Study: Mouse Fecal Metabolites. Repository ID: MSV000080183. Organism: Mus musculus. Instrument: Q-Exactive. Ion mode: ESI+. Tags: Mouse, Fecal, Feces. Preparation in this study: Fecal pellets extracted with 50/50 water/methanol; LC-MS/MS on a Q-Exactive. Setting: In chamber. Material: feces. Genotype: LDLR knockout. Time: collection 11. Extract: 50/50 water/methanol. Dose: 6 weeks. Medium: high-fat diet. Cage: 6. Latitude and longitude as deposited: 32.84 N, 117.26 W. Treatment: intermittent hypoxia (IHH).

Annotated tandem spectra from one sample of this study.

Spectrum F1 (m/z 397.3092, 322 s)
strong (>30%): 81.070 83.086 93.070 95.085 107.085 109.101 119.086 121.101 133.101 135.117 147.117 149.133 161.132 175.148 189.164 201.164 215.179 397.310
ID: Ion formula C27H41O2+; adduct and structure open. Likely class: Steroids and steroid derivatives.
Annotated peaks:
  397.310: C27H41O2+ precursor
  215.179: C16H23+ loss of C11H18O2
  201.164: C15H21+ loss of C12H20O2
  189.164: C14H21+
  175.148: C13H19+
  161.132: C12H17+
  149.133: C11H17+
  147.117: C11H15+
  135.117: C10H15+
  133.101: C10H13+
  121.101: C9H13+
  119.086: C9H11+
  109.101: C8H13+
  107.085: C8H11+
  95.085: C7H11+
  93.070: C7H9+
  83.086: C6H11+
  81.070: C6H9+

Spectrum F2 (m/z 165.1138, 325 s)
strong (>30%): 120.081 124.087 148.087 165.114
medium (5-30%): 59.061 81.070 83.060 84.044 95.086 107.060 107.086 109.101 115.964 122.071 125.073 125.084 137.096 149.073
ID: Ion formula C8H13N4+; adduct and structure open.
Annotated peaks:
  165.114: C8H13N4+ precursor
  148.087: C8H10N3+ loss of NH3
  124.087: C6H10N3+ loss of C2H3N
  122.071: C6H8N3+ loss of C2H5N
  107.060: C6H7N2+ loss of C2H6N2
  83.060: C4H7N2+ loss of C4H6N2
  81.070: C6H9+ loss of C2H4N4
  59.061: C2H7N2+ loss of C6H6N2

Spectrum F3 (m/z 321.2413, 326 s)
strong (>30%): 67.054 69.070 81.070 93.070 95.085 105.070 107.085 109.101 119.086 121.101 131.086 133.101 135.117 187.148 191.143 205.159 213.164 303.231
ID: Ion formula C20H33O3+; adduct and structure open.
Candidates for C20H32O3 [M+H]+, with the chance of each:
  CC1(C(=O)O)CCCC2(C)C3CCC4CC3(CCC12)CC4CO, p=0.07
  C=C(C)C1CCC23CCC(CC2C1(C)CCC(=O)O)C(C)(O)C3, p=0.04
  CC1(O)CC23CCC4C(C)(C(=O)O)CCCC4(C)C2CCC1C3, p=0.03
  something else, p=0.86
Annotated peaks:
  303.231: C20H31O2+ loss of H2O
  205.159: C14H21O+ loss of C6H12O2
  191.143: C13H19O+ loss of C7H14O2
  187.148: C14H19+ loss of C6H14O3
  135.117: C10H15+ loss of C10H18O3
  133.101: C10H13+ loss of C10H20O3
  131.086: C10H11+ loss of C10H22O3
  121.101: C9H13+
  119.086: C9H11+
  109.101: C8H13+
  107.085: C8H11+
  105.070: C8H9+
  95.085: C7H11+
  93.070: C7H9+
  81.070: C6H9+
  69.070: C5H9+
  67.054: C5H7+

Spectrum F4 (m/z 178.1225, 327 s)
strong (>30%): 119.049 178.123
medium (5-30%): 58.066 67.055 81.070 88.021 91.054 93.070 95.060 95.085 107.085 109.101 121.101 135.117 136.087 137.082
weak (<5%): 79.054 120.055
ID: Ion formula C11H16NO+; adduct and structure open.
Candidates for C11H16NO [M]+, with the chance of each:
  (2-formylphenyl)methyl-trimethylazanium, C[N+](C)(C)Cc1ccccc1C=O, p=0.32
  trimethyl(phenacyl)azanium, C[N+](C)(C)CC(=O)c1ccccc1, p=0.18
  (3-formylphenyl)methyl-trimethylazanium, C[N+](C)(C)Cc1cccc(C=O)c1, p=0.16
  (4-formylphenyl)methyl-trimethylazanium, C[N+](C)(C)Cc1ccc(C=O)cc1, p=0.05
  something else, p=0.29
Annotated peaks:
  178.123: C11H16NO+ precursor
  136.087: C9H12O+•
  135.117: C10H15+ loss of HNCO
  121.101: C9H13+ loss of C2H3NO
  119.049: C8H7O+ loss of C3H9N
  109.101: C8H13+ loss of C3H3NO
  107.085: C8H11+ loss of C3H5NO
  95.085: C7H11+ loss of C4H5NO
  93.070: C7H9+ loss of C4H7NO
  91.054: C7H7+ loss of C4H9NO
  81.070: C6H9+ loss of C5H7NO
  79.054: C6H7+ loss of C5H9NO
  67.055: C5H7+ loss of C6H9NO
  58.066: C3H8N+ loss of C8H8O

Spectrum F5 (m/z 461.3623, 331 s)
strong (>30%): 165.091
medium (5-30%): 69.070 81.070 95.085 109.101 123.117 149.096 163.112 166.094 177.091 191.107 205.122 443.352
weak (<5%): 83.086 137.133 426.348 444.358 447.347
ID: Ion formula C29H49O4+; adduct and structure open. Likely class: Prenol lipids.
Annotated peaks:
  443.352: C29H47O3+ loss of H2O
  205.122: C13H17O2+
  191.107: C12H15O2+
  177.091: C11H13O2+
  165.091: C10H13O2+
  163.112: C11H15O+
  149.096: C10H13O+
  123.117: C9H15+
  109.101: C8H13+
  95.085: C7H11+
  81.070: C6H9+
  69.070: C5H9+

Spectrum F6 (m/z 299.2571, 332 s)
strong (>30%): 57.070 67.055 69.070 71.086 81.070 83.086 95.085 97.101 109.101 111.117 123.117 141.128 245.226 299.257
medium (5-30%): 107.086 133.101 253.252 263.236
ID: Ion formula C18H35O3+; adduct and structure open. Likely class: Fatty Acyls.
Annotated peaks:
  299.257: C18H35O3+ precursor
  263.236: C18H31O+ loss of 2 H2O
  253.252: C17H33O+ loss of CH2O2
  245.226: C18H29+ loss of 3 H2O
  141.128: C9H17O+ loss of C9H18O2
  133.101: C10H13+ loss of C8H22O3
  123.117: C9H15+ loss of C9H20O3
  111.117: C8H15+ loss of C10H20O3
  109.101: C8H13+ loss of C10H22O3
  107.086: C8H11+ loss of C10H24O3
  97.101: C7H13+
  95.085: C7H11+
  83.086: C6H11+
  81.070: C6H9+
  71.086: C5H11+
  69.070: C5H9+
  67.055: C5H7+
  57.070: C4H9+

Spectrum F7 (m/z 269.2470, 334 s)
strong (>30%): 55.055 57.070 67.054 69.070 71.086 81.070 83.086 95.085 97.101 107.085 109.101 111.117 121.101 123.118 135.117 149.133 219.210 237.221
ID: Ion formula C17H33O2+; adduct and structure open. Likely class: Fatty Acyls.
Candidates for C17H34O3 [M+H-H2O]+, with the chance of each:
  methyl 7-hydroxyhexadecanoate, CCCCCCCCCC(O)CCCCCC(=O)OC, p=0.07
  methyl 10-hydroxyhexadecanoate, CCCCCCC(O)CCCCCCCCC(=O)OC, p=0.07
  methyl 8-hydroxyhexadecanoate, CCCCCCCCC(O)CCCCCCC(=O)OC, p=0.06
  methyl 6-hydroxyhexadecanoate, CCCCCCCCCCC(O)CCCCC(=O)OC, p=0.05
  methyl 9-hydroxyhexadecanoate, CCCCCCCC(O)CCCCCCCC(=O)OC, p=0.03
  something else, p=0.72
Annotated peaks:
  237.221: C16H29O+ loss of CH4O
  219.210: C16H27+ loss of CH6O2
  135.117: C10H15+ loss of C7H18O2
  121.101: C9H13+ loss of C8H20O2
  111.117: C8H15+ loss of C9H18O2
  109.101: C8H13+ loss of C9H20O2
  107.085: C8H11+ loss of C9H22O2
  97.101: C7H13+ loss of C10H20O2
  95.085: C7H11+ loss of C10H22O2
  83.086: C6H11+ loss of C11H22O2
  81.070: C6H9+ loss of C11H24O2
  71.086: C5H11+ loss of C12H22O2
  69.070: C5H9+
  67.054: C5H7+
  57.070: C4H9+
  55.055: C4H7+

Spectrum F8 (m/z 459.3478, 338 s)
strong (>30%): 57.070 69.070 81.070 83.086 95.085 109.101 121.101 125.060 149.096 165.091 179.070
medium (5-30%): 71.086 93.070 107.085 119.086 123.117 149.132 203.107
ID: Ion formula C29H47O4+; adduct and structure open. Likely class: Prenol lipids.
Annotated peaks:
  203.107: C13H15O2+
  179.070: C10H11O3+
  165.091: C10H13O2+
  149.132: C11H17+
  149.096: C10H13O+
  125.060: C7H9O2+
  123.117: C9H15+
  121.101: C9H13+
  119.086: C9H11+
  109.101: C8H13+
  107.085: C8H11+
  95.085: C7H11+
  93.070: C7H9+
  83.086: C6H11+
  81.070: C6H9+
  71.086: C5H11+
  69.070: C5H9+
  57.070: C4H9+

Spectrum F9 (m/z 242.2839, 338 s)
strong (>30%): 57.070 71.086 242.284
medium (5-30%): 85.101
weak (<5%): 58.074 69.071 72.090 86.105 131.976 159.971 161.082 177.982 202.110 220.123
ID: Ion formula C16H36N+; adduct and structure open. Likely class: Organonitrogen compounds.
Annotated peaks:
  242.284: C16H36N+ precursor
  85.101: C6H13+ loss of C10H23N
  71.086: C5H11+ loss of C11H25N
  57.070: C4H9+ loss of C12H27N

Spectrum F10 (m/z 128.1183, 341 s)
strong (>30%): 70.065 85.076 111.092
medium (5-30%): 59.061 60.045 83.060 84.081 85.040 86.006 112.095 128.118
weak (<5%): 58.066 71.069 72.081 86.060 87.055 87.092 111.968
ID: Ion formula C6H14N3+; adduct and structure open.
Candidates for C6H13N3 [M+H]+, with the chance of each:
  2-(2-methyl-4,5-dihydroimidazol-1-yl)ethanamine, CC1=NCCN1CCN, p=0.10
  something else, p=0.90
Annotated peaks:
  128.118: C6H14N3+ precursor
  111.092: C6H11N2+ loss of NH3
  87.092: C4H11N2+ loss of C2H3N
  85.076: C4H9N2+ loss of C2H5N
  84.081: C5H10N+ loss of CH4N2
  83.060: C4H7N2+ loss of C2H7N
  72.081: C4H10N+ loss of C2H4N2
  70.065: C4H8N+ loss of C2H6N2
  59.061: C2H7N2+ loss of C4H7N

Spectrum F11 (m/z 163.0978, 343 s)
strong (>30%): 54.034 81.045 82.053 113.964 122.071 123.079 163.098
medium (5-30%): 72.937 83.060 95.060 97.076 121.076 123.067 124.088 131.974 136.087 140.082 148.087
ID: Ion formula C8H11N4+; adduct and structure open.
Annotated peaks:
  163.098: C8H11N4+ precursor
  136.087: C7H10N3+ loss of HCN
  124.088: C6H10N3+ loss of C2HN
  123.079: C6H9N3+•
  123.067: C5H7N4+ loss of C3H4
  122.071: C6H8N3+ loss of C2H3N
  121.076: C7H9N2+ loss of CH2N2
  97.076: C5H9N2+ loss of C3H2N2
  95.060: C5H7N2+ loss of C3H4N2
  83.060: C4H7N2+ loss of C4H4N2
  81.045: C4H5N2+ loss of C4H6N2
  54.034: C3H4N+ loss of C5H7N3

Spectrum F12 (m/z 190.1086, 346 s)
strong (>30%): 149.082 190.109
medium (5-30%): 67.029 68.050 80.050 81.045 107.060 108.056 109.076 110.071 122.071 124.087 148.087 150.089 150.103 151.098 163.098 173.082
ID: Ion formula C9H12N5+; adduct and structure open.
Annotated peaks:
  190.109: C9H12N5+ precursor
  173.082: C9H9N4+ loss of NH3
  163.098: C8H11N4+ loss of HCN
  151.098: C7H11N4+ loss of C2HN
  150.103: C8H12N3+ loss of CN2
  150.089: C7H10N4+•
  149.082: C7H9N4+ loss of C2H3N
  148.087: C8H10N3+ loss of CH2N2
  124.087: C6H10N3+ loss of C3H2N2
  122.071: C6H8N3+ loss of C3H4N2
  110.071: C5H8N3+ loss of C4H4N2
  109.076: C6H9N2+ loss of C3H3N3
  108.056: C5H6N3+ loss of C4H6N2
  107.060: C6H7N2+ loss of C3H5N3
  81.045: C4H5N2+ loss of C5H7N3
  80.050: C5H6N+ loss of C4H6N4
  68.050: C4H6N+ loss of C5H6N4
  67.029: C3H3N2+ loss of C6H9N3

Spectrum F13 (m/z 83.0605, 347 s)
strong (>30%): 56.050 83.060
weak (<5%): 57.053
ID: Ion C4H7N2+, likely [M+H]+ of C4H6N2; structure open.
Candidates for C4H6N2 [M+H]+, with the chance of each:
  Fomepizole, Cc1cn[nH]c1, p=0.26
  4-methylimidazole, Cc1cnc[nH]1, p=0.07
  something else, p=0.67
Annotated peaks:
  83.060: C4H7N2+ precursor
  56.050: C3H6N+ loss of HCN

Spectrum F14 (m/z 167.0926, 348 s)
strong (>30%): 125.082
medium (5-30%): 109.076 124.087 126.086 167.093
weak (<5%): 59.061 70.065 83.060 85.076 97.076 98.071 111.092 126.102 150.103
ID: Ion C7H11N4O+, likely [M+H]+ of C7H10N4O; structure open. Likely class: Organonitrogen compounds.
Candidates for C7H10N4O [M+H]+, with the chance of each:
  CC(=O)Nc1nc(C)nc(C)n1 (in silico), p=0.06
  CC(=O)Nc1nnc(C)c(C)n1 (in silico), p=0.05
  N-[6-(methylamino)pyrimidin-4-yl]acetamide, CNc1cc(NC(C)=O)ncn1, p=0.04
  something else, p=0.85
Annotated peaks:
  167.093: C7H11N4O+ precursor
  125.082: C5H9N4+ loss of C2H2O
  124.087: C6H10N3+ loss of HNCO
  111.092: C6H11N2+ loss of CN2O
  109.076: C6H9N2+ loss of CH2N2O

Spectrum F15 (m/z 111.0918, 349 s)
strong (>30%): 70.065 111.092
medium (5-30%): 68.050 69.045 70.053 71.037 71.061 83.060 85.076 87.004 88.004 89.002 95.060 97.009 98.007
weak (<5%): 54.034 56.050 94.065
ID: Ion formula C6H11N2+; adduct and structure open.
Annotated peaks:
  111.092: C6H11N2+ precursor
  95.060: C5H7N2+ loss of CH4
  94.065: C6H8N+ loss of NH3
  85.076: C4H9N2+ loss of C2H2
  83.060: C4H7N2+ loss of C2H4
  71.061: C3H7N2+ loss of C3H4
  70.065: C4H8N+ loss of C2H3N
  69.045: C3H5N2+ loss of C3H6
  68.050: C4H6N+ loss of C2H5N
  56.050: C3H6N+ loss of C3H5N
  54.034: C3H4N+ loss of C3H7N

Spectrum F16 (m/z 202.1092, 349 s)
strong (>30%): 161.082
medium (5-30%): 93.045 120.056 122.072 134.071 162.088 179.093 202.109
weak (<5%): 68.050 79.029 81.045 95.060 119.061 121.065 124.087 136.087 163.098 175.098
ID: Ion formula C10H12N5+; adduct and structure open.
Annotated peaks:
  202.109: C10H12N5+ precursor
  175.098: C9H11N4+ loss of HCN
  163.098: C8H11N4+ loss of C2HN
  161.082: C8H9N4+ loss of C2H3N
  136.087: C7H10N3+ loss of C3H2N2
  134.071: C7H8N3+ loss of C3H4N2
  124.087: C6H10N3+ loss of C4H2N2
  122.072: C6H8N3+ loss of C4H4N2
  120.056: C6H6N3+ loss of C4H6N2
  95.060: C5H7N2+ loss of C5H5N3
  93.045: C5H5N2+ loss of C5H7N3
  79.029: C4H3N2+ loss of C6H9N3

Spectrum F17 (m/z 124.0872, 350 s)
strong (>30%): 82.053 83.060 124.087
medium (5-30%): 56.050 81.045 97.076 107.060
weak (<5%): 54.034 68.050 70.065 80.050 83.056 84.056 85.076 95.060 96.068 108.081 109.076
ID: Ion formula C6H10N3+; adduct and structure open.
Annotated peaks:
  124.087: C6H10N3+ precursor
  107.060: C6H7N2+ loss of NH3
  97.076: C5H9N2+ loss of HCN
  95.060: C5H7N2+ loss of CH3N
  83.060: C4H7N2+ loss of C2H3N
  81.045: C4H5N2+ loss of C2H5N
  70.065: C4H8N+ loss of C2H2N2
  68.050: C4H6N+ loss of C2H4N2
  56.050: C3H6N+ loss of C3H4N2
  54.034: C3H4N+ loss of C3H6N2

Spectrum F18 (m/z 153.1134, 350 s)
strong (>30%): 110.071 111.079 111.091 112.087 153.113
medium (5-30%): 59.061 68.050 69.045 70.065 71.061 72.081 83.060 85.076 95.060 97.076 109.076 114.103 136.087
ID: Ion formula C7H13N4+; adduct and structure open.
Annotated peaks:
  153.113: C7H13N4+ precursor
  136.087: C7H10N3+ loss of NH3
  114.103: C5H12N3+ loss of C2HN
  112.087: C5H10N3+ loss of C2H3N
  111.091: C6H11N2+ loss of CH2N2
  110.071: C5H8N3+ loss of C2H5N
  109.076: C6H9N2+ loss of CH4N2
  97.076: C5H9N2+ loss of C2H4N2
  95.060: C5H7N2+ loss of C2H6N2
  85.076: C4H9N2+ loss of C3H4N2
  83.060: C4H7N2+ loss of C3H6N2
  72.081: C4H10N+ loss of C3H3N3
  71.061: C3H7N2+ loss of C4H6N2
  70.065: C4H8N+ loss of C3H5N3
  69.045: C3H5N2+ loss of C4H8N2
  68.050: C4H6N+ loss of C3H7N3
  59.061: C2H7N2+ loss of C5H6N2

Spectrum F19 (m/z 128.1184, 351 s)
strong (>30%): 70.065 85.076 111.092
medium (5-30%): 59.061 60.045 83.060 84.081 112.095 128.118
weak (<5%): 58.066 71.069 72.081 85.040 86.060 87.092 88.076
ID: Ion formula C6H14N3+; adduct and structure open.
Candidates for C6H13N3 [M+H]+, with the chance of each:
  2-(2-methyl-4,5-dihydroimidazol-1-yl)ethanamine, CC1=NCCN1CCN, p=0.10
  something else, p=0.90
Annotated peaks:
  128.118: C6H14N3+ precursor
  111.092: C6H11N2+ loss of NH3
  85.076: C4H9N2+ loss of C2H5N
  84.081: C5H10N+ loss of CH4N2
  83.060: C4H7N2+ loss of C2H7N
  70.065: C4H8N+ loss of C2H6N2
  59.061: C2H7N2+ loss of C4H7N

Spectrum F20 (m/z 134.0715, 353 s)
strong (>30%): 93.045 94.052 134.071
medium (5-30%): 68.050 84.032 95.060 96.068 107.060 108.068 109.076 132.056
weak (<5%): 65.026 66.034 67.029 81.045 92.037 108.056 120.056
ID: Ion formula C7H8N3+; adduct and structure open.
Annotated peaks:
  134.071: C7H8N3+ precursor
  120.056: C6H6N3+ loss of CH2
  108.056: C5H6N3+ loss of C2H2
  107.060: C6H7N2+ loss of HCN
  95.060: C5H7N2+ loss of C2HN
  94.052: C5H6N2+•
  93.045: C5H5N2+ loss of C2H3N
  68.050: C4H6N+ loss of C3H2N2
  66.034: C4H4N+ loss of C3H4N2

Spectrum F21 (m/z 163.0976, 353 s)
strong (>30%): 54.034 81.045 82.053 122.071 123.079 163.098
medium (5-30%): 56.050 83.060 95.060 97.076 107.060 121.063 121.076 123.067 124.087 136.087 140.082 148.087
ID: Ion formula C8H11N4+; adduct and structure open.
Annotated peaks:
  163.098: C8H11N4+ precursor
  136.087: C7H10N3+ loss of HCN
  124.087: C6H10N3+ loss of C2HN
  123.079: C6H9N3+•
  123.067: C5H7N4+ loss of C3H4
  122.071: C6H8N3+ loss of C2H3N
  121.076: C7H9N2+ loss of CH2N2
  121.063: C6H7N3+•
  107.060: C6H7N2+ loss of C2H4N2
  97.076: C5H9N2+ loss of C3H2N2
  95.060: C5H7N2+ loss of C3H4N2
  83.060: C4H7N2+ loss of C4H4N2
  81.045: C4H5N2+ loss of C4H6N2
  56.050: C3H6N+ loss of C5H5N3
  54.034: C3H4N+ loss of C5H7N3

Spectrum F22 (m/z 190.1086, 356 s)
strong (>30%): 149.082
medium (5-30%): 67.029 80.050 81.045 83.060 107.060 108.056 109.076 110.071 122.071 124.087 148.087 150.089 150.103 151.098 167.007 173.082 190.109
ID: Ion formula C9H12N5+; adduct and structure open.
Annotated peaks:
  190.109: C9H12N5+ precursor
  173.082: C9H9N4+ loss of NH3
  151.098: C7H11N4+ loss of C2HN
  150.103: C8H12N3+ loss of CN2
  149.082: C7H9N4+ loss of C2H3N
  148.087: C8H10N3+ loss of CH2N2
  124.087: C6H10N3+ loss of C3H2N2
  122.071: C6H8N3+ loss of C3H4N2
  110.071: C5H8N3+ loss of C4H4N2
  109.076: C6H9N2+ loss of C3H3N3
  108.056: C5H6N3+ loss of C4H6N2
  107.060: C6H7N2+ loss of C3H5N3
  83.060: C4H7N2+ loss of C5H5N3
  81.045: C4H5N2+ loss of C5H7N3
  80.050: C5H6N+ loss of C4H6N4
  67.029: C3H3N2+ loss of C6H9N3

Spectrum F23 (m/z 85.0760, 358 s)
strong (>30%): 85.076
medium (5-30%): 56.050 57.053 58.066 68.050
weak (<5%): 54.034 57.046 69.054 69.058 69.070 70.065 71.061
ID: Ion formula C4H9N2+; adduct and structure open.
Annotated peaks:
  85.076: C4H9N2+ precursor
  68.050: C4H6N+ loss of NH3
  58.066: C3H8N+ loss of HCN
  57.046: C2H5N2+ loss of C2H4
  56.050: C3H6N+ loss of CH3N

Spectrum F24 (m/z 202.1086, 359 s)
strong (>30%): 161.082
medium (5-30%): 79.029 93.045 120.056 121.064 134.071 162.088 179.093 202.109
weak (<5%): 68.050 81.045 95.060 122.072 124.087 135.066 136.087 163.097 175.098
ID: Ion formula C10H12N5+; adduct and structure open.
Annotated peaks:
  202.109: C10H12N5+ precursor
  175.098: C9H11N4+ loss of HCN
  161.082: C8H9N4+ loss of C2H3N
  136.087: C7H10N3+ loss of C3H2N2
  134.071: C7H8N3+ loss of C3H4N2
  124.087: C6H10N3+ loss of C4H2N2
  122.072: C6H8N3+ loss of C4H4N2
  120.056: C6H6N3+ loss of C4H6N2
  93.045: C5H5N2+ loss of C5H7N3
  79.029: C4H3N2+ loss of C6H9N3

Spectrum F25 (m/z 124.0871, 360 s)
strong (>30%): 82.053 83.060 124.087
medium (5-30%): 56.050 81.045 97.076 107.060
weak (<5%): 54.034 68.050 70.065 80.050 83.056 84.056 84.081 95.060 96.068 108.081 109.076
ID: Ion formula C6H10N3+; adduct and structure open.
Annotated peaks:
  124.087: C6H10N3+ precursor
  107.060: C6H7N2+ loss of NH3
  97.076: C5H9N2+ loss of HCN
  83.060: C4H7N2+ loss of C2H3N
  81.045: C4H5N2+ loss of C2H5N
  80.050: C5H6N+ loss of CH4N2
  68.050: C4H6N+ loss of C2H4N2
  56.050: C3H6N+ loss of C3H4N2
  54.034: C3H4N+ loss of C3H6N2

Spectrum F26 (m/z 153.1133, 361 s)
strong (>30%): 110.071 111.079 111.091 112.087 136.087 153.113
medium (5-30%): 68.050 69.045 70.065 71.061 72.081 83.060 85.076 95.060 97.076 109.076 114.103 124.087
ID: Ion formula C7H13N4+; adduct and structure open.
Annotated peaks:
  153.113: C7H13N4+ precursor
  136.087: C7H10N3+ loss of NH3
  124.087: C6H10N3+ loss of CH3N
  114.103: C5H12N3+ loss of C2HN
  112.087: C5H10N3+ loss of C2H3N
  111.091: C6H11N2+ loss of CH2N2
  110.071: C5H8N3+ loss of C2H5N
  109.076: C6H9N2+ loss of CH4N2
  97.076: C5H9N2+ loss of C2H4N2
  95.060: C5H7N2+ loss of C2H6N2
  85.076: C4H9N2+ loss of C3H4N2
  83.060: C4H7N2+ loss of C3H6N2
  72.081: C4H10N+ loss of C3H3N3
  71.061: C3H7N2+ loss of C4H6N2
  70.065: C4H8N+ loss of C3H5N3
  69.045: C3H5N2+ loss of C4H8N2
  68.050: C4H6N+ loss of C3H7N3

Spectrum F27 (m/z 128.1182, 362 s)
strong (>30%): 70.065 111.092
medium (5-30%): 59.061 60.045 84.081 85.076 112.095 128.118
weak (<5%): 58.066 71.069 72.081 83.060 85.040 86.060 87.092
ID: Ion formula C6H14N3+; adduct and structure open.
Candidates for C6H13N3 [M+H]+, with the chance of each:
  2-(2-methyl-4,5-dihydroimidazol-1-yl)ethanamine, CC1=NCCN1CCN, p=0.10
  something else, p=0.90
Annotated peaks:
  128.118: C6H14N3+ precursor
  111.092: C6H11N2+ loss of NH3
  85.076: C4H9N2+ loss of C2H5N
  84.081: C5H10N+ loss of CH4N2
  83.060: C4H7N2+ loss of C2H7N
  70.065: C4H8N+ loss of C2H6N2
  59.061: C2H7N2+ loss of C4H7N

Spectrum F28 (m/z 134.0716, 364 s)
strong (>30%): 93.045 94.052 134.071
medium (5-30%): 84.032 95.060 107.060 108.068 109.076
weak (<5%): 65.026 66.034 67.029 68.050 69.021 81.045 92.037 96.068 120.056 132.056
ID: Ion formula C7H8N3+; adduct and structure open.
Annotated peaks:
  134.071: C7H8N3+ precursor
  107.060: C6H7N2+ loss of HCN
  95.060: C5H7N2+ loss of C2HN
  94.052: C5H6N2+•
  93.045: C5H5N2+ loss of C2H3N
  68.050: C4H6N+ loss of C3H2N2
  66.034: C4H4N+ loss of C3H4N2

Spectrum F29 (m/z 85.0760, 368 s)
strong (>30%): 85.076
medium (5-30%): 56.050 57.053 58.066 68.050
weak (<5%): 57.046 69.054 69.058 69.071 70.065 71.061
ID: Ion formula C4H9N2+; adduct and structure open.
Annotated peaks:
  85.076: C4H9N2+ precursor
  71.061: C3H7N2+ loss of CH2
  68.050: C4H6N+ loss of NH3
  58.066: C3H8N+ loss of HCN
  57.046: C2H5N2+ loss of C2H4
  56.050: C3H6N+ loss of CH3N
